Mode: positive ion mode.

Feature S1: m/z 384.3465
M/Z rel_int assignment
83.0853 19 C6H11+
85.1010 10 C6H13+
114.0961 13
142.1216 9 C8H16NO+
163.1466 17
178.1769 12
181.1531 10
282.2830 10
303.2959 16
321.3112 12
338.3405 100 C22H44NO+ (CH2O2 lost)
339.3509 22
340.3703 10
365.2366 9
What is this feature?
The ion is C23H46NO3+. Confidence 0.99. RT 7.7 min.

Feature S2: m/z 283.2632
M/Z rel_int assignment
83.0853 23 C6H11+
85.1012 21 C6H13+ (C12H22O2 lost)
95.0856 28 C7H11+ (C11H24O2 lost)
97.1003 23 C7H13+ (C11H22O2 lost)
121.1012 22 C9H13+ (C9H22O2 lost)
125.0970 27
135.1167 38 C10H15+ (C8H20O2 lost)
149.1325 25 C11H17+ (C7H18O2 lost)
153.1277 24 C10H17O+ (C8H18O lost)
163.1485 27
181.1596 22
247.2407 80 C18H31+ (2 H2O lost)
248.2457 21
265.2522 100 C18H33O+ (H2O lost)
Best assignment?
The ion is C18H35O2+. Confidence 1.00. RT 6.4 min.

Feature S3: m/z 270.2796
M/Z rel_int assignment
88.0725 9
211.1650 5
228.2327 17 C14H30NO+ (C3H6 lost)
229.2391 7
230.2435 6
270.2767 100 precursor
Identity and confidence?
Ion C17H36NO+, likely [M+H]+ of C17H35NO; structure open. Confidence 0.90. RT 7.2 min.
Ranked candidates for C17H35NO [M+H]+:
- N-propyltetradecanamide, CCCCCCCCCCCCCC(=O)NCCC 0.37
- other 0.63

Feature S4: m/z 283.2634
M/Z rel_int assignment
83.0846 30 C6H11+
85.1009 28 C6H13+ (C12H22O2 lost)
97.1003 34 C7H13+ (C11H22O2 lost)
111.0794 24 C7H11O+ (C11H24O lost)
111.1165 27 C8H15+ (C10H20O2 lost)
121.1007 30 C9H13+ (C9H22O2 lost)
125.0955 26 C8H13O+ (C10H22O lost)
135.1171 27 C10H15+ (C8H20O2 lost)
139.1106 32 C9H15O+ (C9H20O lost)
149.1329 32 C11H17+ (C7H18O2 lost)
153.1278 29 C10H17O+ (C8H18O lost)
247.2419 83 C18H31+ (2 H2O lost)
265.2525 100 C18H33O+ (H2O lost)
283.2618 26 precursor
Best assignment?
The ion is C18H35O2+. Confidence 1.00. RT 6.4 min.

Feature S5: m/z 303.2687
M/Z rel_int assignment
79.0535 23 C6H7+
81.0327 100 C5H5O+
81.0700 40 C6H9+
95.0829 49
97.1018 32 C7H13+
105.0700 19 C8H9+ (C13H26O lost)
107.0846 29 C8H11+ (C13H24O lost)
109.0937 14
119.0869 18
121.0989 22
131.0853 46 C10H11+ (C11H24O lost)
135.0801 24 C9H11O+ (C12H24 lost)
285.2557 44 C21H33+ (H2O lost)
303.2667 95 precursor
Which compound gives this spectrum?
The ion is C21H35O+. Confidence 0.93. RT 7.3 min.
Ranked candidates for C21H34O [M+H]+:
- CC=C1CCC2C3CCC4CC(O)CCC4(C)C3CCC12C 0.06
- CC1=CCC2C3CCC4CC(O)CCC4(C)C3CCC2(C)C1 0.06
- CC=C1CC2C3CCC4CC(O)CCC4(C)C3CCC2(C)C1 0.05
- other 0.83

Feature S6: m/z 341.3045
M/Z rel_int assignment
93.0693 28 C7H9+
95.0862 72 C7H11+
105.0680 22
107.0836 22
109.1004 43 C8H13+
121.1014 100 C9H13+
133.0989 73
135.1170 38 C10H15+
147.1165 45 C11H15+ (C10H26O3 lost)
161.1336 23
205.1909 34
287.2726 70 C21H35+ (3 H2O lost)
305.2862 69
323.2954 59 C21H39O2+ (H2O lost)
Best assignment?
Ion C21H41O3+, likely [M+H]+ of C21H40O3; structure open. Confidence 0.90. RT 6.7 min.
Ranked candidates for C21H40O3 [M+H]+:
- henicosa-12,15-diene-1,2,4-triol, CCCCCC=CCC=CCCCCCCCC(O)CC(O)CO 0.26
- henicosa-12,15-diene-1,2,3-triol, CCCCCC=CCC=CCCCCCCCCC(O)C(O)CO 0.05
- other 0.69

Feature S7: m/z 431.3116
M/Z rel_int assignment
106.0492 26 C3H8NO3+
107.0540 9
145.0613 33 C5H9N2O3+
163.0725 24
187.0687 7
217.1926 7
233.2282 6
251.2364 8 C17H31O+ (C5H12N2O5 lost)
298.2739 17 C18H36NO2+ (C4H7NO4 lost)
326.2691 100 C19H36NO3+ (C3H7NO3 lost)
327.2668 22
413.2989 86 C22H41N2O5+ (H2O lost)
414.3011 10
431.3102 24 precursor
Best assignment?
Ion C22H43N2O6+, likely [M+H]+ of C22H42N2O6; structure open. Confidence 0.96. RT 5.9 min.
Ranked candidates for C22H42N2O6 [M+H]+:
- N-3-hydroxy-13-methyl-hexadecanoyl glycyl-serine, CC(C)CCCCCCCCCCCC(O)CC(=O)NCC(=O)NC(CO)C(=O)O 0.46
- CCCCCCCCCCCCCCC(O)CC(=O)NCC(=O)NC(CO)C(=O)O (in silico) 0.04
- other 0.50

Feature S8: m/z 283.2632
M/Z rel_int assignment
83.0852 27 C6H11+
85.1005 38 C6H13+ (C12H22O2 lost)
95.0867 22
97.1006 37 C7H13+ (C11H22O2 lost)
121.1006 32 C9H13+ (C9H22O2 lost)
135.1171 33 C10H15+ (C8H20O2 lost)
139.1122 27 C9H15O+ (C9H20O lost)
149.1327 36 C11H17+ (C7H18O2 lost)
163.1473 23
181.1586 27 C12H21O+ (C6H14O lost)
191.1786 22
247.2422 92 C18H31+ (2 H2O lost)
265.2530 100 C18H33O+ (H2O lost)
283.2627 26 precursor
What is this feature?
The ion is C18H35O2+. Confidence 1.00. RT 6.5 min.

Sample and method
Organism: Homo sapiens
MS platform: maXis impact HD
Sample: extract: 90% ethanol-water; method: reverse-phase C18 LC-MS, maXis Impact HD qTOF; material: stool (fecal swab)
Data set: American Gut Phase 1 - Metabolomics
Accession: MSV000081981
